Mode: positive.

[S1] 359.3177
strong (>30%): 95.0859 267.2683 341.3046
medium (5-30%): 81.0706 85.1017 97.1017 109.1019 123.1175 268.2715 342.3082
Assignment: Tentative: MG 18:0 (C21H42O4, [M+H]+). The spectrum gives chain length, not branching or attachment site. tR 16.3 min.
Assigned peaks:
- m/z 81.0706 C6H9+
- m/z 85.1017 C6H13+
- m/z 95.0859 C7H11+
- m/z 97.1017 C7H13+
- m/z 109.1019 C8H13+
- m/z 123.1175 C9H15+
- m/z 267.2683 C18H35O+ loss of C3H8O3
- m/z 341.3046 C21H41O3+ loss of H2O

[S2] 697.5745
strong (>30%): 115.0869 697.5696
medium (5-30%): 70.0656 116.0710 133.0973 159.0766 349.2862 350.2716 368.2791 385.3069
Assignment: Ion C40H77N2O7+, likely [M+H]+ of C40H76N2O7; structure open. Class: Carboxylic acids and derivatives. tR 22.8 min.
Assigned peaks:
- m/z 70.0656 C4H8N+
- m/z 115.0869 C5H11N2O+
- m/z 116.0710 C5H10NO2+
- m/z 133.0973 C5H13N2O2+
- m/z 159.0766 C6H11N2O3+
- m/z 349.2862 C21H37N2O2+
- m/z 350.2716 C21H36NO3+
- m/z 368.2791 C21H38NO4+
- m/z 385.3069 C21H41N2O4+
- m/z 697.5696 precursor

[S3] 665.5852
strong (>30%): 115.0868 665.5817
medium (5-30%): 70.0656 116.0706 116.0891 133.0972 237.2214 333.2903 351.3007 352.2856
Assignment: Ion C40H77N2O5+, likely [M+H]+ of C40H76N2O5; structure open. tR 20.8 min.
Assigned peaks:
- m/z 70.0656 C4H8N+
- m/z 115.0868 C5H11N2O+
- m/z 116.0706 C5H10NO2+
- m/z 133.0972 C5H13N2O2+
- m/z 237.2214 C16H29O+
- m/z 333.2903 C21H37N2O+
- m/z 351.3007 C21H39N2O2+
- m/z 352.2856 C21H38NO3+
- m/z 665.5817 precursor
Ranked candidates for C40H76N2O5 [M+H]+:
- CCCCCCCCCCCCCC(CC(=O)NC(CCCN)C(=O)O)OC(=O)CCCCCCCCCC1CC1CCCCCC (47%)
- CCCCCCCCCC=CCCCCCCCC(=O)OC(CCCCCCCC)CCCCCCC(=O)NC(CCCN)C(=O)O (12%)
- CCCCCCC=CCCCCCCCC(=O)OC(CCCCCCCCCC)CCCCCCCC(=O)NC(CCCN)C(=O)O (3%)
- not listed (38%)

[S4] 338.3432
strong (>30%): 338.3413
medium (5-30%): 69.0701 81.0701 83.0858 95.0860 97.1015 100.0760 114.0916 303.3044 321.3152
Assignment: C22H43NO, seen as [M+H]+: FA 22:1 amide. tR 17.9 min.
Assigned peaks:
- m/z 81.0701 C6H9+
- m/z 83.0858 C6H11+
- m/z 95.0860 C7H11+
- m/z 97.1015 C7H13+
- m/z 100.0760 C5H10NO+
- m/z 114.0916 C6H12NO+
- m/z 303.3044 C22H39+ loss of H2O + NH3
- m/z 321.3152 C22H41O+ loss of NH3
- m/z 338.3413 precursor

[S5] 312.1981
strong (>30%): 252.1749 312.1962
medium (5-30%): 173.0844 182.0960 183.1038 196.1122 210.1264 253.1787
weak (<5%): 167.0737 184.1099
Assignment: The ion is C20H26NO2+. tR 13.7 min.
Assigned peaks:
- m/z 182.0960 C13H12N+
- m/z 196.1122 C14H14N+
- m/z 210.1264 C15H16N+
- m/z 252.1749 C18H22N+ loss of C2H4O2
- m/z 312.1962 precursor

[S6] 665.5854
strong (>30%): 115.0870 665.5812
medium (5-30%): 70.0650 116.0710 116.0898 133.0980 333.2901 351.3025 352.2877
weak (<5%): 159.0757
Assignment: Ion C40H77N2O5+, likely [M+H]+ of C40H76N2O5; structure open. Class: Carboxylic acids and derivatives. tR 19.8 min.
Assigned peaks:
- m/z 70.0650 C4H8N+
- m/z 115.0870 C5H11N2O+
- m/z 116.0710 C5H10NO2+
- m/z 133.0980 C5H13N2O2+
- m/z 159.0757 C6H11N2O3+
- m/z 333.2901 C21H37N2O+
- m/z 352.2877 C21H38NO3+
- m/z 665.5812 precursor
Ranked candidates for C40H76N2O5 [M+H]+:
- CCCCCCCCCCCCCC(CC(=O)NC(CCCN)C(=O)O)OC(=O)CCCCCCCCCC1CC1CCCCCC (47%)
- CCCCCCCCCC=CCCCCCCCC(=O)OC(CCCCCCCC)CCCCCCC(=O)NC(CCCN)C(=O)O (12%)
- CCCCCCC=CCCCCCCCC(=O)OC(CCCCCCCCCC)CCCCCCCC(=O)NC(CCCN)C(=O)O (3%)
- not listed (38%)

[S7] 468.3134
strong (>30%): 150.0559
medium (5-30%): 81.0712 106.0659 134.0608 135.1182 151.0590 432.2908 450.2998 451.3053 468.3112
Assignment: Ion C29H42NO4+, likely [M+H]+ of C29H41NO4; structure open. Class: Prenol lipids. tR 13.2 min.
Assigned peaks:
- m/z 81.0712 C6H9+
- m/z 106.0659 C7H8N+
- m/z 134.0608 C8H8NO+
- m/z 135.1182 C10H15+
- m/z 150.0559 C8H8NO2+
- m/z 432.2908 C29H38NO2+ loss of 2 H2O
- m/z 450.2998 C29H40NO3+ loss of H2O
- m/z 468.3112 precursor
Ranked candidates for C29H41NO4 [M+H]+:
- Xanthomonic acid, CC(=CCCC(C)=CCc1cc(C(=O)O)ccc1N)CCC=C(C)CCC=C(C)CCC(=O)O (48%)
- not listed (52%)

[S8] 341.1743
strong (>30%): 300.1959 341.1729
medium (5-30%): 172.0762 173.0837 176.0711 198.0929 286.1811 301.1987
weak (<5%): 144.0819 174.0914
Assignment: No confident match or formula. tR 12.4 min.

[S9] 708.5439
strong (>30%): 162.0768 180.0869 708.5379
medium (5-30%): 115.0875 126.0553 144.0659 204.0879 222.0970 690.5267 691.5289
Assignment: Level 2: Bacteriohopanetetrol carbapseudopentose ether | C41H73NO8 | [M+H]+ | C1(C(C)CCC(O)C(O)C(O)COC2C(N)C(O)C(O)C2(O)CO)CCC2(C)C1CCC1(C)C2CCC2C3(C)CCCC(C)(C)C3CCC21C. Class: Lipids and lipid-like molecules / Prenol lipids. tR 15.2 min.
Assigned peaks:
- m/z 126.0553 C6H8NO2+
- m/z 144.0659 C6H10NO3+
- m/z 162.0768 C6H12NO4+ (piece *C1C(N)C(O)C(O)C1(O)CO)
- m/z 180.0869 C6H14NO5+ (piece *OC1C(N)C(O)C(O)C1(O)CO)
- m/z 204.0879 C8H14NO5+
- m/z 222.0970 C8H16NO6+ (piece *C(O)COC1C(N)C(O)C(O)C1(O)CO)
- m/z 690.5267 C41H72NO7+ loss of H2O
- m/z 708.5379 precursor

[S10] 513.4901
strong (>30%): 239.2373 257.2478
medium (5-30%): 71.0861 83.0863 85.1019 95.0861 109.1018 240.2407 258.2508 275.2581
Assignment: The ion is C32H65O4+. tR 15.9 min.
Assigned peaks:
- m/z 71.0861 C5H11+
- m/z 83.0863 C6H11+
- m/z 85.1019 C6H13+
- m/z 95.0861 C7H11+
- m/z 109.1018 C8H13+
- m/z 239.2373 C16H31O+
- m/z 257.2478 C16H33O2+
- m/z 275.2581 C16H35O3+

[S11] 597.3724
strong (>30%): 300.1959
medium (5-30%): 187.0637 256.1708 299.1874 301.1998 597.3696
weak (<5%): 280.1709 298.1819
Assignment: Unknown. tR 16.9 min.

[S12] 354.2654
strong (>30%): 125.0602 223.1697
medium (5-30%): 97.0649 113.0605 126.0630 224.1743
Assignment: The ion is C20H36NO4+. tR 12.0 min.
Assigned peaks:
- m/z 97.0649 C6H9O+
- m/z 113.0605 C6H9O2+
- m/z 125.0602 C7H9O2+
- m/z 223.1697 C14H23O2+

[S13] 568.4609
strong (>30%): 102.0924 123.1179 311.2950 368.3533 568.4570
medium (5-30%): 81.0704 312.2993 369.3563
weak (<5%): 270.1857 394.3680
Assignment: Ion C33H62NO6+, likely [M+H]+ of C33H61NO6; structure open. Class: Fatty Acyls. tR 15.3 min.
Assigned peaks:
- m/z 81.0704 C6H9+
- m/z 102.0924 C5H12NO+
- m/z 123.1179 C9H15+
- m/z 270.1857 C18H24NO+
- m/z 311.2950 C20H39O2+
- m/z 368.3533 C23H46NO2+
- m/z 394.3680 C25H48NO2+
- m/z 568.4570 precursor
Ranked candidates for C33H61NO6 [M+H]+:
- CCCCCCCCCCCCCCCCCC(=O)OCCN1C(C)(C)CC(OC(=O)CCC(=O)O)CC1(C)C (in silico) (22%)
- not listed (78%)

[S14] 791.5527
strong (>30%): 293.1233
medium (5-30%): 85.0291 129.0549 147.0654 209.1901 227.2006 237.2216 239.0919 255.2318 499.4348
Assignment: Ion C42H79O13+, likely [M+H]+ of C42H78O13; structure open. tR 18.6 min.
Assigned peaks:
- m/z 85.0291 C4H5O2+
- m/z 129.0549 C6H9O3+
- m/z 147.0654 C6H11O4+
- m/z 209.1901 C14H25O+
- m/z 227.2006 C14H27O2+
- m/z 237.2216 C16H29O+
- m/z 239.0919 C12H15O5+
- m/z 255.2318 C16H31O2+
- m/z 293.1233 C12H21O8+
- m/z 499.4348 C30H59O5+
Ranked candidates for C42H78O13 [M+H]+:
- CCCCCCCCCCCCCC(CC(=O)O)OC(=O)CC(CCCCCCCCCCC)OC1OC(C)C(O)C(O)C1OC1OC(C)C(O)C(O)C1O (in silico) (9%)
- CCCCCCCCCCCCCC(CC(=O)OC(CCCCCCCCCCC)CC(=O)O)OC1OC(C)C(O)C(O)C1OC1OC(C)C(O)C(O)C1O (in silico) (3%)
- not listed (88%)

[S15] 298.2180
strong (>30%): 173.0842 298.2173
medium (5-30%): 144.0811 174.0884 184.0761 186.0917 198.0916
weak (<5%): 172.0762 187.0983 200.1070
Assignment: Ion C20H28NO+, likely [M+H]+ of C20H27NO; structure open. tR 11.8 min.
Assigned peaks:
- m/z 144.0811 C10H10N+
- m/z 172.0762 C11H10NO+
- m/z 184.0761 C12H10NO+
- m/z 186.0917 C12H12NO+
- m/z 198.0916 C13H12NO+
- m/z 200.1070 C13H14NO+ loss of C7H14
- m/z 298.2173 precursor
Ranked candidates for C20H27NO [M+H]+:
- 2-dec-2-enyl-3-methyl-1H-quinolin-4-one, CCCCCCCC=CCc1[nH]c2ccccc2c(=O)c1C (in silico) (8%)
- 3-ethyl-2-non-2-enyl-1H-quinolin-4-one, CCCCCCC=CCc1[nH]c2ccccc2c(=O)c1CC (7%)
- 1,3-dimethyl-2-[(E)-non-2-enyl]quinolin-4-one, CCCCCCC=CCc1c(C)c(=O)c2ccccc2n1C (4%)
- not listed (81%)

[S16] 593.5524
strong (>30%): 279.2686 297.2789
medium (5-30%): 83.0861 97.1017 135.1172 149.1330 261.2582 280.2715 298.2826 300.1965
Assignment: The ion is C38H73O4+. tR 17.0 min.
Assigned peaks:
- m/z 83.0861 C6H11+
- m/z 97.1017 C7H13+
- m/z 135.1172 C10H15+
- m/z 149.1330 C11H17+
- m/z 261.2582 C19H33+
- m/z 279.2686 C19H35O+
- m/z 297.2789 C19H37O2+

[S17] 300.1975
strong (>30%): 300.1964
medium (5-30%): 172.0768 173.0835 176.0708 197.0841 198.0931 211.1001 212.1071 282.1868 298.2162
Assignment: C19H25NO2, [M+H]+: CCCCCCC=CCc1c(C)c(O)c2ccccc2[n+]1[O-] or an isomer (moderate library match). tR 13.0 min.
Assigned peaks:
- m/z 172.0768 C11H10NO+
- m/z 176.0708 C10H10NO2+
- m/z 198.0931 C13H12NO+
- m/z 212.1071 C14H14NO+ loss of C5H12O
- m/z 282.1868 C19H24NO+ loss of H2O
- m/z 300.1964 precursor

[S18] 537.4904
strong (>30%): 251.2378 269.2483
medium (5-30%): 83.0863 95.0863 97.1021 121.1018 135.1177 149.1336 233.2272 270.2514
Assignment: The ion is C34H65O4+. tR 15.6 min.
Assigned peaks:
- m/z 83.0863 C6H11+
- m/z 95.0863 C7H11+
- m/z 97.1021 C7H13+
- m/z 121.1018 C9H13+
- m/z 135.1177 C10H15+
- m/z 149.1336 C11H17+
- m/z 233.2272 C17H29+
- m/z 251.2378 C17H31O+
- m/z 269.2483 C17H33O2+

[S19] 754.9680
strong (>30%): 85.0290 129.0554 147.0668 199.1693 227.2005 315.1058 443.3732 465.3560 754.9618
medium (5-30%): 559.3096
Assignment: No confident match or formula. tR 16.0 min.

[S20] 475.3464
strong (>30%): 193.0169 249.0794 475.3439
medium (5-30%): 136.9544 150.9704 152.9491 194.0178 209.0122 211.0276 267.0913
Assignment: Unassigned. tR 20.3 min.

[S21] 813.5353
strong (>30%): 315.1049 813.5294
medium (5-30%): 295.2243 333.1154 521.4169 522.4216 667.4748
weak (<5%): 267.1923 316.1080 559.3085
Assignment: Ion C42H78NaO13+, likely [M+Na]+ of C42H78O13; structure open. tR 18.6 min.
Assigned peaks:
- m/z 267.1923 C14H28NaO3+
- m/z 295.2243 C16H32NaO3+
- m/z 667.4748 C36H68NaO9+
- m/z 813.5294 precursor
Ranked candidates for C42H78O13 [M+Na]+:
- CCCCCCCCCCCCCC(CC(=O)O)OC(=O)CC(CCCCCCCCCCC)OC1OC(C)C(O)C(O)C1OC1OC(C)C(O)C(O)C1O (in silico) (8%)
- CCCCCCCCCCCCCC(CC(=O)OC(CCCCCCCCCCC)CC(=O)O)OC1OC(C)C(O)C(O)C1OC1OC(C)C(O)C(O)C1O (in silico) (5%)
- not listed (87%)

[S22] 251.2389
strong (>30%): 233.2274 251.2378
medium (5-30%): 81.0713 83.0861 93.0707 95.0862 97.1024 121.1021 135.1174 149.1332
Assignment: The ion is C17H31O+. tR 15.6 min.
Assigned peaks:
- m/z 81.0713 C6H9+
- m/z 83.0861 C6H11+
- m/z 93.0707 C7H9+
- m/z 95.0862 C7H11+
- m/z 97.1024 C7H13+
- m/z 121.1021 C9H13+
- m/z 135.1174 C10H15+
- m/z 149.1332 C11H17+
- m/z 233.2274 C17H29+ loss of H2O
- m/z 251.2378 precursor

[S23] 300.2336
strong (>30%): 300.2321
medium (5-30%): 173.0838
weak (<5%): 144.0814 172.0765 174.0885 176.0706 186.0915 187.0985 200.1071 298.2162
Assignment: Ion C20H30NO+, likely [M+H]+ of C20H29NO; structure open. Class: Quinolines and derivatives. tR 12.4 min.
Assigned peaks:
- m/z 144.0814 C10H10N+
- m/z 186.0915 C12H12NO+
- m/z 200.1071 C13H14NO+
- m/z 300.2321 precursor
Ranked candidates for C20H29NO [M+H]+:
- 2-decyl-3-methyl-1H-quinolin-4-one, CCCCCCCCCCc1[nH]c2ccccc2c(=O)c1C (in silico) (19%)
- 2-Undecyl-4(1H)-quinolinone, CCCCCCCCCCCc1cc(=O)c2ccccc2[nH]1 (4%)
- CCCCCCCCCCc1cc(OC)c2ccccc2n1 (4%)
- 2-(6,7-dimethyloctyl)-3-methyl-1H-quinolin-4-one, Cc1c(CCCCCC(C)C(C)C)[nH]c2ccccc2c1=O (4%)
- 1-methyl-2-n-decylquinolin-4(1h)-one, CCCCCCCCCCc1cc(=O)c2ccccc2n1C (3%)
- not listed (66%)

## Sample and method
Species: Burkholderia
Acquired on: impact
Sample: extract: ethyl acetate; time: 48 h; medium: LB; strain: Burkholderia multivorans CF-1
Data set: Burkholderia trimethoprim LB
Keywords: Burkholderia, Trimethoprim
Repository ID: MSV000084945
